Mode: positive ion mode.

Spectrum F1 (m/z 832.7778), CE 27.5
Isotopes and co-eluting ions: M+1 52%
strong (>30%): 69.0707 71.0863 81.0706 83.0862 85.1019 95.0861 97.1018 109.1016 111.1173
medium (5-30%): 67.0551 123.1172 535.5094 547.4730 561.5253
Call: Likely formula C53H98O5 ([M+NH4]+, ion C53H102NO5+). Class: Glycerolipids. Estimated probability 0.91. Retention 1261 s.
Peak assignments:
67.0551: C5H7+
69.0707: C5H9+
71.0863: C5H11+
81.0706: C6H9+
83.0862: C6H11+
85.1019: C6H13+
95.0861: C7H11+
97.1018: C7H13+
109.1016: C8H13+
111.1173: C8H15+
535.5094: C35H67O3+
547.4730: C35H63O4+
561.5253: C37H69O3+

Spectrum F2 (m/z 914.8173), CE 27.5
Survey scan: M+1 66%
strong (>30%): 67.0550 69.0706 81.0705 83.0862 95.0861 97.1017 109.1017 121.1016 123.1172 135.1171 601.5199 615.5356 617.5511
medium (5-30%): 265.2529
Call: Lipid: TG 55:4 (C58H104O6, [M+NH4]+). Retention 1263 s.
Peak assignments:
67.0550: C5H7+
69.0706: C5H9+
81.0705: C6H9+
83.0862: C6H11+
95.0861: C7H11+
97.1017: C7H13+
109.1017: C8H13+
265.2529: C18H33O+
601.5199: C39H69O4+
615.5356: C40H71O4+
617.5511: C40H73O4+

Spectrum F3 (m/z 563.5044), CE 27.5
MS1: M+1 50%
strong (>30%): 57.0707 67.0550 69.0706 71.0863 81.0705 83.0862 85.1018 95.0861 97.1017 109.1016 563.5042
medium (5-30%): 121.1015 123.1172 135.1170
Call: Ion formula C36H67O4+; adduct and structure open. Class: Glycerolipids. Estimated probability 0.99. Retention 1263 s.
Peak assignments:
57.0707: C4H9+
67.0550: C5H7+
69.0706: C5H9+
71.0863: C5H11+
81.0705: C6H9+
83.0862: C6H11+
85.1018: C6H13+
95.0861: C7H11+
97.1017: C7H13+
109.1016: C8H13+
563.5042: C36H67O4+ precursor

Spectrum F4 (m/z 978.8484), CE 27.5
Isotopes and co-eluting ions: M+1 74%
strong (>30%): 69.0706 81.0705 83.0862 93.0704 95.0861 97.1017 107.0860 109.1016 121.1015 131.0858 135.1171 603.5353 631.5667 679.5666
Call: triacylglycerol; TG 60:7; C63H108O6; [M+NH4]+. Retention 1263 s.
Peak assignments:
69.0706: C5H9+
81.0705: C6H9+
83.0862: C6H11+
93.0704: C7H9+
95.0861: C7H11+
97.1017: C7H13+
107.0860: C8H11+
109.1016: C8H13+
131.0858: C10H11+

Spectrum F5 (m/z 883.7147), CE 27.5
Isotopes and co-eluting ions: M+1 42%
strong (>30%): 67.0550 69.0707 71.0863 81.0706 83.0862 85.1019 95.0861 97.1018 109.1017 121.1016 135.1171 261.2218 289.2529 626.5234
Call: Ion formula probably C54H100KO6+. Retention 1264 s.
Peak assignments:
67.0550: C5H7+
69.0707: C5H9+
71.0863: C5H11+
81.0706: C6H9+
83.0862: C6H11+
85.1019: C6H13+
95.0861: C7H11+
97.1018: C7H13+
109.1017: C8H13+
261.2218: C18H29O+
289.2529: C20H33O+

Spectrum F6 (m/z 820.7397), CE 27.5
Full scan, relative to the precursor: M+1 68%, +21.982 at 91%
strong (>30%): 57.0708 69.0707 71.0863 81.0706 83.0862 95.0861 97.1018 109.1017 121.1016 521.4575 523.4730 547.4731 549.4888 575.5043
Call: [M+NH4]+ of TG 48:2, C51H94O6 (rule-based lipid annotation). Retention 1264 s.
Peak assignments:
57.0708: C4H9+
69.0707: C5H9+
71.0863: C5H11+
81.0706: C6H9+
83.0862: C6H11+
95.0861: C7H11+
97.1018: C7H13+
109.1017: C8H13+
521.4575: C33H61O4+
523.4730: C33H63O4+
547.4731: C35H63O4+
549.4888: C35H65O4+
575.5043: C37H67O4+

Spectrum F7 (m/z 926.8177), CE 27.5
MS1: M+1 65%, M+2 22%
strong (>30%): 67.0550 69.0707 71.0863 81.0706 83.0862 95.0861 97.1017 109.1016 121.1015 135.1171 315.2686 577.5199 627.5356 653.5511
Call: [M+NH4]+ of TG 56:5, C59H104O6 (rule-based lipid annotation). Retention 1265 s.
Peak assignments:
67.0550: C5H7+
69.0707: C5H9+
71.0863: C5H11+
81.0706: C6H9+
83.0862: C6H11+
95.0861: C7H11+
97.1017: C7H13+
109.1016: C8H13+
577.5199: C37H69O4+
627.5356: C41H71O4+
653.5511: C43H73O4+

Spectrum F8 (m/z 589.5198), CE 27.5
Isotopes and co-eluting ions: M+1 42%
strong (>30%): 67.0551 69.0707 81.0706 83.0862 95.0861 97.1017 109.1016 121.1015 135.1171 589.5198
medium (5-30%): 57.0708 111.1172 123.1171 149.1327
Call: Ion formula C38H69O4+; adduct and structure open. Class: Glycerolipids. Estimated probability 0.99. Retention 1266 s.
Peak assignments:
57.0708: C4H9+
67.0551: C5H7+
69.0707: C5H9+
81.0706: C6H9+
83.0862: C6H11+
95.0861: C7H11+
97.1017: C7H13+
109.1016: C8H13+
111.1172: C8H15+
589.5198: C38H69O4+ precursor

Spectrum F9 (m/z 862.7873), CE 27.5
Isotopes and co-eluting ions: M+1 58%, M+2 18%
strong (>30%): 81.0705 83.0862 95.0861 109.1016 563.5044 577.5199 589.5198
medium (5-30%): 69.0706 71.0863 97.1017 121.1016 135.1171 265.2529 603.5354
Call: [M+NH4]+ of TG 51:2, C54H100O6 (rule-based lipid annotation). Retention 1267 s.
Peak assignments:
69.0706: C5H9+
71.0863: C5H11+
81.0705: C6H9+
83.0862: C6H11+
95.0861: C7H11+
97.1017: C7H13+
109.1016: C8H13+
265.2529: C18H33O+
563.5044: C36H67O4+
577.5199: C37H69O4+
589.5198: C38H69O4+
603.5354: C39H71O4+

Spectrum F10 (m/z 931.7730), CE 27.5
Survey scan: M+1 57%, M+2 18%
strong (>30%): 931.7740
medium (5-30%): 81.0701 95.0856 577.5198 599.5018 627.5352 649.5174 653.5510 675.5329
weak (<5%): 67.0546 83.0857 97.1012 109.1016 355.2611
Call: Likely formula C59H104O6 ([M+Na]+, ion C59H104NaO6+). Class: Glycerolipids. Estimated probability 0.96. Retention 1268 s.
Peak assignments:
67.0546: C5H7+
81.0701: C6H9+
83.0857: C6H11+
95.0856: C7H11+
97.1012: C7H13+
109.1016: C8H13+
599.5018: C37H68NaO4+
627.5352: C39H72NaO4+
649.5174: C41H70NaO4+
653.5510: C41H74NaO4+
931.7740: C59H104NaO6+ precursor

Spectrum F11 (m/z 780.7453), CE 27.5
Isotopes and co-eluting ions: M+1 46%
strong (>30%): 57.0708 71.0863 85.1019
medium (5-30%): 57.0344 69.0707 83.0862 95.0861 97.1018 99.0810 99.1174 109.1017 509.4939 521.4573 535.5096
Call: Likely formula C49H94O5 ([M+NH4]+, ion C49H98NO5+). Class: Glycerolipids. Estimated probability 0.97. Retention 1269 s.
Peak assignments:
57.0344: C3H5O+
57.0708: C4H9+
69.0707: C5H9+
71.0863: C5H11+
83.0862: C6H11+
85.1019: C6H13+
95.0861: C7H11+
97.1018: C7H13+
99.0810: C6H11O+
99.1174: C7H15+
109.1017: C8H13+
509.4939: C33H65O3+
535.5096: C35H67O3+

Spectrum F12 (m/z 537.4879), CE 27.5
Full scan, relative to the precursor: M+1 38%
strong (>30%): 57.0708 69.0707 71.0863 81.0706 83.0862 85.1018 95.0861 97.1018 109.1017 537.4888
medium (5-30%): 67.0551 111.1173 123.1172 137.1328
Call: Ion formula C34H65O4+; adduct and structure open. Class: Glycerolipids. Estimated probability 1.00. Retention 1270 s.
Peak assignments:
57.0708: C4H9+
67.0551: C5H7+
69.0707: C5H9+
71.0863: C5H11+
81.0706: C6H9+
83.0862: C6H11+
85.1018: C6H13+
95.0861: C7H11+
97.1018: C7H13+
109.1017: C8H13+
111.1173: C8H15+
137.1328: C10H17+
537.4888: C34H65O4+ precursor

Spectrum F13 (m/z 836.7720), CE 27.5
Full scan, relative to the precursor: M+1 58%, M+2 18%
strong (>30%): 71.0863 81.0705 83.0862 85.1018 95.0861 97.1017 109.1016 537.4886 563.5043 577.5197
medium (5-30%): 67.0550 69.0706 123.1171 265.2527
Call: triacylglycerol; TG 49:1; C52H98O6; [M+NH4]+. Retention 1270 s.
Peak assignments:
67.0550: C5H7+
69.0706: C5H9+
71.0863: C5H11+
81.0705: C6H9+
83.0862: C6H11+
85.1018: C6H13+
95.0861: C7H11+
97.1017: C7H13+
109.1016: C8H13+
537.4886: C34H65O4+
563.5043: C36H67O4+
577.5197: C37H69O4+

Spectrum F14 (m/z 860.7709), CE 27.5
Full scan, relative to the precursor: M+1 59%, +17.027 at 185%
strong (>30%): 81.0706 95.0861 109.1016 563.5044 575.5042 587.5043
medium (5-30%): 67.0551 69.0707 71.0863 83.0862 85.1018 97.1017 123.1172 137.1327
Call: Lipid: TG 51:3 (C54H98O6, [M+NH4]+). Retention 1270 s.
Peak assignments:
67.0551: C5H7+
69.0707: C5H9+
71.0863: C5H11+
81.0706: C6H9+
83.0862: C6H11+
85.1018: C6H13+
95.0861: C7H11+
97.1017: C7H13+
109.1016: C8H13+
137.1327: C10H17+
563.5044: C36H67O4+
575.5042: C37H67O4+
587.5043: C38H67O4+

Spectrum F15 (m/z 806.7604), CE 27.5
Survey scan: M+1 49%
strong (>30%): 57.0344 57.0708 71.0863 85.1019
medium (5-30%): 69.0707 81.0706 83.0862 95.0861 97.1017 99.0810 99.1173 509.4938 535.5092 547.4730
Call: Likely formula C51H96O5 ([M+NH4]+, ion C51H100NO5+). Class: Glycerolipids. Estimated probability 0.93. Retention 1271 s.
Peak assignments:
57.0344: C3H5O+
57.0708: C4H9+
69.0707: C5H9+
71.0863: C5H11+
81.0706: C6H9+
83.0862: C6H11+
85.1019: C6H13+
95.0861: C7H11+
97.1017: C7H13+
99.0810: C6H11O+
99.1173: C7H15+
509.4938: C33H65O3+
535.5092: C35H67O3+

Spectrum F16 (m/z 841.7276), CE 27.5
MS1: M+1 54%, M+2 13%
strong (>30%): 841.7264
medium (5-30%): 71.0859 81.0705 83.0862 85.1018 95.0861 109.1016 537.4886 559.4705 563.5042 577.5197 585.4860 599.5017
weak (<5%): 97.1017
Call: Likely formula C52H98O6 ([M+Na]+, ion C52H98NaO6+). Class: Glycerolipids. Estimated probability 0.93. Retention 1273 s.
Peak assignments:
71.0859: C5H11+
81.0705: C6H9+
83.0862: C6H11+
85.1018: C6H13+
95.0861: C7H11+
97.1017: C7H13+
109.1016: C8H13+
559.4705: C34H64NaO4+
577.5197: C35H70NaO4+
599.5017: C37H68NaO4+
841.7264: C52H98NaO6+ precursor

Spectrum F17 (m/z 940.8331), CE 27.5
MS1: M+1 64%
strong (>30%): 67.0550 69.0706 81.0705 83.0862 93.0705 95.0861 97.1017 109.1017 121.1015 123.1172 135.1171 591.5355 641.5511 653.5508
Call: [M+NH4]+ of TG 57:5, C60H106O6 (rule-based lipid annotation). Retention 1276 s.
Peak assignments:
67.0550: C5H7+
69.0706: C5H9+
81.0705: C6H9+
83.0862: C6H11+
93.0705: C7H9+
95.0861: C7H11+
97.1017: C7H13+
109.1017: C8H13+
591.5355: C38H71O4+
641.5511: C42H73O4+

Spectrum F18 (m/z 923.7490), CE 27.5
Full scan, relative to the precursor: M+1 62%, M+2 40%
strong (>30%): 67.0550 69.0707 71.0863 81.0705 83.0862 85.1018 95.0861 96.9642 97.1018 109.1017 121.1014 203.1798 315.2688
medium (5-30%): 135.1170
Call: Ion formula probably C57H104KO6+. Retention 1277 s.
Peak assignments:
67.0550: C5H7+
69.0707: C5H9+
71.0863: C5H11+
81.0705: C6H9+
83.0862: C6H11+
85.1018: C6H13+
95.0861: C7H11+
97.1018: C7H13+
109.1017: C8H13+
203.1798: C15H23+
315.2688: C22H35O+

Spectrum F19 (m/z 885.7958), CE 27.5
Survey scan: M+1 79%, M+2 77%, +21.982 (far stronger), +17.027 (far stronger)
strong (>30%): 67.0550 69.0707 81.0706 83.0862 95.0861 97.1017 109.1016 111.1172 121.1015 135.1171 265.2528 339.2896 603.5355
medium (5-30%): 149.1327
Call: Likely formula C57H104O6 ([M+H]+, ion C57H105O6+). Class: Glycerolipids. Estimated probability 0.99. Retention 1279 s.
Peak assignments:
67.0550: C5H7+
69.0707: C5H9+
81.0706: C6H9+
83.0862: C6H11+
95.0861: C7H11+
97.1017: C7H13+
109.1016: C8H13+
111.1172: C8H15+
603.5355: C39H71O4+

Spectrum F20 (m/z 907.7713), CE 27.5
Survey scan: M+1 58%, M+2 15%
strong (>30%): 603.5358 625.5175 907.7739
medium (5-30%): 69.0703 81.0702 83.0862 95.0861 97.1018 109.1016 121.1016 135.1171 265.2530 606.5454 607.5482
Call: Level 3: C57H104O6 | [M+Na]+ | TG 54:3 or isomer. Compound class: triacylglycerol. Retention 1283 s.
Peak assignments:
69.0703: C5H9+
81.0702: C6H9+
83.0862: C6H11+
95.0861: C7H11+
97.1018: C7H13+
109.1016: C8H13+
265.2530: C18H33O+
625.5175: C39H70NaO4+
907.7739: C57H104NaO6+ precursor

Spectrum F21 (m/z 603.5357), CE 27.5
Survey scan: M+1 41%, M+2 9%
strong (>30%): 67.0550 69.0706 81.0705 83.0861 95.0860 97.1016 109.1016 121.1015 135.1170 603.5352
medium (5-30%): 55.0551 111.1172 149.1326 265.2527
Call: Ion formula C39H71O4+; adduct and structure open. Class: Glycerolipids. Estimated probability 1.00. Retention 1283 s.
Peak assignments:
55.0551: C4H7+
67.0550: C5H7+
69.0706: C5H9+
81.0705: C6H9+
83.0861: C6H11+
95.0860: C7H11+
97.1016: C7H13+
109.1016: C8H13+
111.1172: C8H15+
603.5352: C39H71O4+ precursor

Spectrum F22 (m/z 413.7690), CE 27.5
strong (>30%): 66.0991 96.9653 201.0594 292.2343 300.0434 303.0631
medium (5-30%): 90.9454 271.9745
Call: No annotation. Retention 1285 s.

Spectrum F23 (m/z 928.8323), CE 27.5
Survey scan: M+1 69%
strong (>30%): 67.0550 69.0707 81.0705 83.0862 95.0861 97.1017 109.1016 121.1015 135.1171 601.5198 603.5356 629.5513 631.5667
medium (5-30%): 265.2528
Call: Level 3: TG 56:4 | C59H106O6 | [M+NH4]+. Retention 1286 s.
Peak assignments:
67.0550: C5H7+
69.0707: C5H9+
81.0705: C6H9+
83.0862: C6H11+
95.0861: C7H11+
97.1017: C7H13+
109.1016: C8H13+
601.5198: C39H69O4+
603.5356: C39H71O4+
629.5513: C41H73O4+
631.5667: C41H75O4+

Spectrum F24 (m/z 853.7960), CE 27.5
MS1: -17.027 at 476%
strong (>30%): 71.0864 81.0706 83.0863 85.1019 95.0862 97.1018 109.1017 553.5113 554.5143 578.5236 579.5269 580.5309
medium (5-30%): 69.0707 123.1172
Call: Ion formula C52H105N2O6+; adduct and structure open. Another ion of the same compound would help confirm this. Estimated probability 0.92. Retention 1295 s.
Peak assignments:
69.0707: C5H9+
71.0864: C5H11+
81.0706: C6H9+
83.0863: C6H11+
85.1019: C6H13+
95.0862: C7H11+
97.1018: C7H13+
109.1017: C8H13+
580.5309: C36H70NO4+

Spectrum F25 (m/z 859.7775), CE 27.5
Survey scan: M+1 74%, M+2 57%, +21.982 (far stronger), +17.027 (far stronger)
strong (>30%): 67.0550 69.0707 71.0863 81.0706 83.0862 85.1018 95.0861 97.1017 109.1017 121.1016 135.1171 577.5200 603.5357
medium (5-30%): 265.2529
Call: Likely formula C55H102O6 ([M+H]+, ion C55H103O6+). Class: Glycerolipids. Estimated probability 0.96. Retention 1302 s.
Peak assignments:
67.0550: C5H7+
69.0707: C5H9+
71.0863: C5H11+
81.0706: C6H9+
83.0862: C6H11+
85.1018: C6H13+
95.0861: C7H11+
97.1017: C7H13+
109.1017: C8H13+
265.2529: C18H33O+
577.5200: C37H69O4+
603.5357: C39H71O4+

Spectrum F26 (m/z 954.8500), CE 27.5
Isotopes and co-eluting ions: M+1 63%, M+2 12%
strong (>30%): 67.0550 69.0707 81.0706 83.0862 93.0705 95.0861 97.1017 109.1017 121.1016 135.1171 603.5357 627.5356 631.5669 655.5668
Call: Level 3: TG 58:5 | C61H108O6 | [M+NH4]+. Only the total of carbons and double bonds is known. Retention 1302 s.
Peak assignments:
67.0550: C5H7+
69.0707: C5H9+
81.0706: C6H9+
83.0862: C6H11+
93.0705: C7H9+
95.0861: C7H11+
97.1017: C7H13+
109.1017: C8H13+
603.5357: C39H71O4+
627.5356: C41H71O4+
631.5669: C41H75O4+
655.5668: C43H75O4+

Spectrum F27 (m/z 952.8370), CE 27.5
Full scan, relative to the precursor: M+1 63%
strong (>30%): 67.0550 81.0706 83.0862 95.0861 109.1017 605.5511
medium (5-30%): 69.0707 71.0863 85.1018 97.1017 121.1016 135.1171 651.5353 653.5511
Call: [M+NH4]+ of TG 58:6, C61H106O6 (rule-based lipid annotation). Retention 1302 s.
Peak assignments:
67.0550: C5H7+
69.0707: C5H9+
71.0863: C5H11+
81.0706: C6H9+
83.0862: C6H11+
85.1018: C6H13+
95.0861: C7H11+
97.1017: C7H13+
109.1017: C8H13+
605.5511: C39H73O4+
653.5511: C43H73O4+

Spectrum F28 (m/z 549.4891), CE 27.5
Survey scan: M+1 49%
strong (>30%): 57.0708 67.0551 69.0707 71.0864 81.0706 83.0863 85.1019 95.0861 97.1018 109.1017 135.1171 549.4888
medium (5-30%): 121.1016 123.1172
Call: Likely formula C35H66O5 ([M+H-H2O]+, ion C35H65O4+). Class: Glycerolipids. Estimated probability 0.97. Retention 1306 s.
Peak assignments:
57.0708: C4H9+
67.0551: C5H7+
69.0707: C5H9+
71.0864: C5H11+
81.0706: C6H9+
83.0863: C6H11+
85.1019: C6H13+
95.0861: C7H11+
97.1018: C7H13+
109.1017: C8H13+
549.4888: C35H65O4+ precursor

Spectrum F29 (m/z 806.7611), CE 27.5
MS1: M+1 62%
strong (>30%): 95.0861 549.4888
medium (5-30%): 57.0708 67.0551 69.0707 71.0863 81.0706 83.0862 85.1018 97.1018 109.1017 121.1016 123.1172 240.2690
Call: Likely formula C51H96O5 ([M+NH4]+, ion C51H100NO5+). Class: Glycerolipids. Estimated probability 0.99. Retention 1311 s.
Peak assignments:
57.0708: C4H9+
67.0551: C5H7+
69.0707: C5H9+
71.0863: C5H11+
81.0706: C6H9+
83.0862: C6H11+
85.1018: C6H13+
95.0861: C7H11+
97.1018: C7H13+
109.1017: C8H13+
240.2690: C16H34N+
549.4888: C35H65O4+

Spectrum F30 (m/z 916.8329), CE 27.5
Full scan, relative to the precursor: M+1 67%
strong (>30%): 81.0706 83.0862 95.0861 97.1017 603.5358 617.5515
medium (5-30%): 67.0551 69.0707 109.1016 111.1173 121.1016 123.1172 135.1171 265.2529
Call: Lipid: TG 55:3 (C58H106O6, [M+NH4]+). Retention 1315 s.
Peak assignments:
67.0551: C5H7+
69.0707: C5H9+
81.0706: C6H9+
83.0862: C6H11+
95.0861: C7H11+
97.1017: C7H13+
109.1016: C8H13+
111.1173: C8H15+
265.2529: C18H33O+
603.5358: C39H71O4+
617.5515: C40H73O4+

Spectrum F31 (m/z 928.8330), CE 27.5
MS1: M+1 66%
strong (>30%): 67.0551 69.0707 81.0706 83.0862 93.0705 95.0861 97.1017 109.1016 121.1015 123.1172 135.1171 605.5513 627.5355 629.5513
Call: triacylglycerol; TG 56:4; C59H106O6; [M+NH4]+. Only the total of carbons and double bonds is known. Retention 1317 s.
Peak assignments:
67.0551: C5H7+
69.0707: C5H9+
81.0706: C6H9+
83.0862: C6H11+
93.0705: C7H9+
95.0861: C7H11+
97.1017: C7H13+
109.1016: C8H13+
605.5513: C39H73O4+
627.5355: C41H71O4+
629.5513: C41H73O4+

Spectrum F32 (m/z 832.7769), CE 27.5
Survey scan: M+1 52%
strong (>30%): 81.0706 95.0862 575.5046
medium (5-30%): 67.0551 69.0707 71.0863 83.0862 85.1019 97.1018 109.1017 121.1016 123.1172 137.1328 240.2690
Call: Ion formula probably C53H102NO5+. Retention 1318 s.
Peak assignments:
67.0551: C5H7+
69.0707: C5H9+
71.0863: C5H11+
81.0706: C6H9+
83.0862: C6H11+
85.1019: C6H13+
95.0862: C7H11+
97.1018: C7H13+
109.1017: C8H13+
137.1328: C10H17+
240.2690: C16H34N+
575.5046: C37H67O4+

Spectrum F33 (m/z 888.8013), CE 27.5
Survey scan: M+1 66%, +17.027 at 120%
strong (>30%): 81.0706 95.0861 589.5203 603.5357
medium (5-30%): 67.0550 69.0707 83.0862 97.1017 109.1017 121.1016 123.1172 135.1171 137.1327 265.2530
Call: Level 3: TG 53:3 | C56H102O6 | [M+NH4]+. Retention 1321 s.
Peak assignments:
67.0550: C5H7+
69.0707: C5H9+
81.0706: C6H9+
83.0862: C6H11+
95.0861: C7H11+
97.1017: C7H13+
109.1017: C8H13+
137.1327: C10H17+
265.2530: C18H33O+
589.5203: C38H69O4+
603.5357: C39H71O4+

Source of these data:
Sample origin: Homo sapiens
Instrument: Thermo Q Exactive Orbitrap
Extract: hexane phase (neutral lipids)
Material: adipose tissue
Clinical group: healthy
Run details: chromatography: Reversed phase; Thermo Accucore C18 (150 x 2.1mm,2.6um); extraction phase: HEX; sample source: Gluteal WAT
Dataset: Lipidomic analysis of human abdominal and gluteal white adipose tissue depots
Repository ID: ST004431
